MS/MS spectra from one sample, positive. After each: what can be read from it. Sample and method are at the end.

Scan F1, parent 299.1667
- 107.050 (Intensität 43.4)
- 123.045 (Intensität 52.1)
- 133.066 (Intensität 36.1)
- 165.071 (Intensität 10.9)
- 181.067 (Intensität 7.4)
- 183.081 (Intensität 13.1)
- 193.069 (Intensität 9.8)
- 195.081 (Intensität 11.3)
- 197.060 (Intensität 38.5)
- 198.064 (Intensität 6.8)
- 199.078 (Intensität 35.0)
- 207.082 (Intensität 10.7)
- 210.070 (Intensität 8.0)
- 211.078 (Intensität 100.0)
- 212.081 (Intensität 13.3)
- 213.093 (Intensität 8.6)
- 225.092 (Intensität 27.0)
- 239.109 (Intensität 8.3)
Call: The ion is C19H23O3+. Observed at 4.1 min.
Fragment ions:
- m/z 239.109 C16H15O2+ (C3H8O lost)
- m/z 225.092 C15H13O2+ (C4H10O lost)
- m/z 213.093 C14H13O2+ (C5H10O lost)
- m/z 211.078 C14H11O2+ (C5H12O lost)
- m/z 199.078 C13H11O2+ (C6H12O lost)
- m/z 197.060 C13H9O2+ (C6H14O lost)
- m/z 195.081 C14H11O+ (C5H12O2 lost)
- m/z 183.081 C13H11O+ (C6H12O2 lost)
- m/z 181.067 C13H9O+ (C6H14O2 lost)
- m/z 165.071 C13H9+ (C6H14O3 lost)
- m/z 133.066 C9H9O+ (C10H14O2 lost)
- m/z 123.045 C7H7O2+ (C12H16O lost)
- m/z 107.050 C7H7O+ (C12H16O2 lost)

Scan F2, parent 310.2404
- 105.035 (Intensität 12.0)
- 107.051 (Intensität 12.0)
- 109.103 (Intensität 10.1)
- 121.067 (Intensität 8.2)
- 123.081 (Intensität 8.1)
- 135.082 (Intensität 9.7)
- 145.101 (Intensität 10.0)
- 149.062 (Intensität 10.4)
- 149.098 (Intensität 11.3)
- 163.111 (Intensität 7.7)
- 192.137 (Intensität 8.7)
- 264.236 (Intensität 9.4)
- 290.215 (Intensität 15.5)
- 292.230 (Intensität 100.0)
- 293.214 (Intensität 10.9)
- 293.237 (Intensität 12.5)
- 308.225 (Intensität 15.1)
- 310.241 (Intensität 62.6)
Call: Ion formula probably C18H32NO3+. Observed at 4.2 min.
Fragment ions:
- m/z 310.241 C18H32NO3+ (precursor)
- m/z 293.214 C18H29O3+ (NH3 lost)
- m/z 292.230 C18H30NO2+ (H2O lost)
- m/z 264.236 C17H30NO+ (CH2O2 lost)
- m/z 192.137 C12H18NO+ (C6H14O2 lost)
- m/z 163.111 C11H15O+ (C7H17NO2 lost)
- m/z 149.098 C10H13O+ (C8H19NO2 lost)
- m/z 149.062 C9H9O2+ (C9H23NO lost)
- m/z 145.101 C11H13+ (C7H19NO3 lost)
- m/z 135.082 C9H11O+ (C9H21NO2 lost)
- m/z 123.081 C8H11O+ (C10H21NO2 lost)
- m/z 121.067 C8H9O+ (C10H23NO2 lost)
- m/z 109.103 C8H13+
- m/z 107.051 C7H7O+
- m/z 105.035 C7H5O+

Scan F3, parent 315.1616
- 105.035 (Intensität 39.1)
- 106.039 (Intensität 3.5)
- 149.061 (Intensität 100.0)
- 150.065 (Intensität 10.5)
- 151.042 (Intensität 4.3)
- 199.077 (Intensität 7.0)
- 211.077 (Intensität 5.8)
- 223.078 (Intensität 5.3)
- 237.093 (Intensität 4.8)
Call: Ion C19H23O4+, likely [M+H]+ of C19H22O4; structure open. Class: Benzene and substituted derivatives. Observed at 3.8 min.
Fragment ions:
- m/z 237.093 C16H13O2+ (C3H10O2 lost)
- m/z 211.077 C14H11O2+ (C5H12O2 lost)
- m/z 199.077 C13H11O2+ (C6H12O2 lost)
- m/z 149.061 C9H9O2+ (C10H14O2 lost)
- m/z 105.035 C7H5O+

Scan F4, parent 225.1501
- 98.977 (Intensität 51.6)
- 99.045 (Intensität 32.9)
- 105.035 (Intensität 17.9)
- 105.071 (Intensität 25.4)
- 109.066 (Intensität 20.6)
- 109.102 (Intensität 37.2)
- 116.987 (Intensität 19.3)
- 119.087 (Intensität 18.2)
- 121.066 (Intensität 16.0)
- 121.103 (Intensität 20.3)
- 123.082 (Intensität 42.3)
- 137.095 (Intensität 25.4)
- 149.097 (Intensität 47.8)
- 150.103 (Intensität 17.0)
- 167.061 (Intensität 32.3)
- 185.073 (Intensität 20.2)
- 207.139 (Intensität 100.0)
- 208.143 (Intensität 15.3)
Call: Ion C13H21O3+, likely [M+H]+ of C13H20O3; structure open. Observed at 3.6 min.
Fragment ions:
- m/z 207.139 C13H19O2+ (H2O lost)
- m/z 149.097 C10H13O+ (C3H8O2 lost)
- m/z 137.095 C9H13O+ (C4H8O2 lost)
- m/z 123.082 C8H11O+ (C5H10O2 lost)
- m/z 121.103 C9H13+ (C4H8O3 lost)
- m/z 121.066 C8H9O+ (C5H12O2 lost)
- m/z 119.087 C9H11+ (C4H10O3 lost)
- m/z 109.102 C8H13+ (C5H8O3 lost)
- m/z 109.066 C7H9O+ (C6H12O2 lost)
- m/z 105.071 C8H9+ (C5H12O3 lost)
- m/z 105.035 C7H5O+ (C6H16O2 lost)
- m/z 99.045 C5H7O2+ (C8H14O lost)

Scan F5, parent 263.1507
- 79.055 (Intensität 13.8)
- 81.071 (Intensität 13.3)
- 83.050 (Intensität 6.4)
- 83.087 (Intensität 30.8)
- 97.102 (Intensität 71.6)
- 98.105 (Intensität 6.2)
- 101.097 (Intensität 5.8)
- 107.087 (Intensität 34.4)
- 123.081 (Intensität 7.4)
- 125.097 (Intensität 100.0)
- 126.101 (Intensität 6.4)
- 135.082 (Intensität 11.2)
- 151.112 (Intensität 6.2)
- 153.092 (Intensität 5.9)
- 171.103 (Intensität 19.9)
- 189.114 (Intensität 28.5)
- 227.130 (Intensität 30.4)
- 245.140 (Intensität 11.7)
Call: Tentative: MG 9:1;O2 (C12H22O6, [M+H]+). Only the carbons, unsaturation and extra oxygens of the chain are known. Observed at 3.4 min.
Fragment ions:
- m/z 245.140 C12H21O5+ (H2O lost)
- m/z 227.130 C12H19O4+ (2 H2O lost)
- m/z 189.114 C9H17O4+ (C3H6O2 lost)
- m/z 171.103 C9H15O3+ (C3H8O3 lost)
- m/z 153.092 C9H13O2+ (C3H10O4 lost)
- m/z 135.082 C9H11O+ (C3H12O5 lost)
- m/z 125.097 C8H13O+ (C4H10O5 lost)
- m/z 107.087 C8H11+ (C4H12O6 lost)
- m/z 97.102 C7H13+ (C5H10O6 lost)
- m/z 83.087 C6H11+ (C6H12O6 lost)
- m/z 83.050 C5H7O+ (C7H16O5 lost)
- m/z 81.071 C6H9+ (C6H14O6 lost)
- m/z 79.055 C6H7+ (C6H16O6 lost)

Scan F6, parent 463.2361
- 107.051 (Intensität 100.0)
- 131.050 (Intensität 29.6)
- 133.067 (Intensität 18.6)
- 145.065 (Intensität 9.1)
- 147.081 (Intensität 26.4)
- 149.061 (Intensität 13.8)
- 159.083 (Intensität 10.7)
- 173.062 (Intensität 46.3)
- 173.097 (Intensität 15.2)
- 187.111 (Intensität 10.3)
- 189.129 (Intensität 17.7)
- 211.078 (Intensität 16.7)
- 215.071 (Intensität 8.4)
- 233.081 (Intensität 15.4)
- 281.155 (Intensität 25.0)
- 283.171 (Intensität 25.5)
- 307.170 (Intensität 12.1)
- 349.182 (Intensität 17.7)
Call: [M+H]+ of C25H34O8. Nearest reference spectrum 2-[1,7-bis(4-hydroxyphenyl)heptan-3-yloxy]-6-(hydroxymethyl)oxane-3,4,5-triol, OCC1OC(OC(CCCCc2ccc(O)cc2)CCc2ccc(O)cc2)C(O)C(O)C1O; the fit is partial, so an isomer is as likely. Class: Phenylpropanoids and polyketides > Diarylheptanoids. Observed at 4.1 min.
Fragment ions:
- m/z 349.182 C23H25O3+ (C2H10O5 lost)
- m/z 283.171 C19H23O2+ (C6H12O6 lost)
- m/z 233.081 C13H13O4+
- m/z 215.071 C13H11O3+
- m/z 189.129 C13H17O+
- m/z 187.111 C13H15O+
- m/z 173.097 C12H13O+
- m/z 173.062 C11H9O2+
- m/z 159.083 C11H11O+
- m/z 149.061 C9H9O2+
- m/z 147.081 C10H11O+
- m/z 145.065 C10H9O+
- m/z 133.067 C9H9O+
- m/z 131.050 C9H7O+
- m/z 107.051 C7H7O+

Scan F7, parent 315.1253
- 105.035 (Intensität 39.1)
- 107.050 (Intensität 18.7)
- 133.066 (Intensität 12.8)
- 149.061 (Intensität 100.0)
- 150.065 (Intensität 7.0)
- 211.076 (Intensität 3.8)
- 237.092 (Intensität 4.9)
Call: C18H18O5, seen as [M+H]+; assigned to Diethylene glycol dibenzoate, O=C(OCCOCCOC(=O)c1ccccc1)c1ccccc1. Class: Benzene and substituted derivatives. Observed at 3.7 min.
Fragment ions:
- m/z 237.092 C16H13O2+ (C2H6O3 lost)
- m/z 149.061 C9H9O2+ (piece *CCOC(=O)c1ccccc1)
- m/z 133.066 C9H9O+ (C9H10O4 lost)
- m/z 107.050 C7H7O+ (piece *C(=O)c1ccccc1)
- m/z 105.035 C7H5O+ benzoyl
Chance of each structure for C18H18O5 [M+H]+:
- Diethylene glycol dibenzoate, O=C(OCCOCCOC(=O)c1ccccc1)c1ccccc1 0.90
- something else 0.10

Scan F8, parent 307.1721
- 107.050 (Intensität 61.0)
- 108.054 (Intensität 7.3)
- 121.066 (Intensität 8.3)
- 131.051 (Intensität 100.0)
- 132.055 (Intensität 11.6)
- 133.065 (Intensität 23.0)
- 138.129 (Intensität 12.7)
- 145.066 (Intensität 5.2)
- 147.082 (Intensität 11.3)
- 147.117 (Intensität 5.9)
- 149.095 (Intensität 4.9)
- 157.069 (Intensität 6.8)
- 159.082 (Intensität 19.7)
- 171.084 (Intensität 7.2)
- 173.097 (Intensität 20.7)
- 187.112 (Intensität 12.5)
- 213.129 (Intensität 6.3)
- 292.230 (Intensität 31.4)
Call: The ion is C21H23O2+. Observed at 4.1 min.
Fragment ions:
- m/z 213.129 C15H17O+ (C6H6O lost)
- m/z 187.112 C13H15O+ (C8H8O lost)
- m/z 173.097 C12H13O+ (C9H10O lost)
- m/z 159.082 C11H11O+ (C10H12O lost)
- m/z 147.117 C11H15+ (C10H8O2 lost)
- m/z 147.082 C10H11O+ (C11H12O lost)
- m/z 145.066 C10H9O+ (C11H14O lost)
- m/z 133.065 C9H9O+ (C12H14O lost)
- m/z 131.051 C9H7O+ (C12H16O lost)
- m/z 121.066 C8H9O+ (C13H14O lost)
- m/z 107.050 C7H7O+

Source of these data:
Sample origin: Homo sapiens
Instrument: maXis
Preparation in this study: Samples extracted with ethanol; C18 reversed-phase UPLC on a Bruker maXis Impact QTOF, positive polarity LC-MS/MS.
Clinical group: healthy late preterm infant
Material: oral cavity swab
Method: C18 RP-UPLC maXis Impact positive mode
Keywords: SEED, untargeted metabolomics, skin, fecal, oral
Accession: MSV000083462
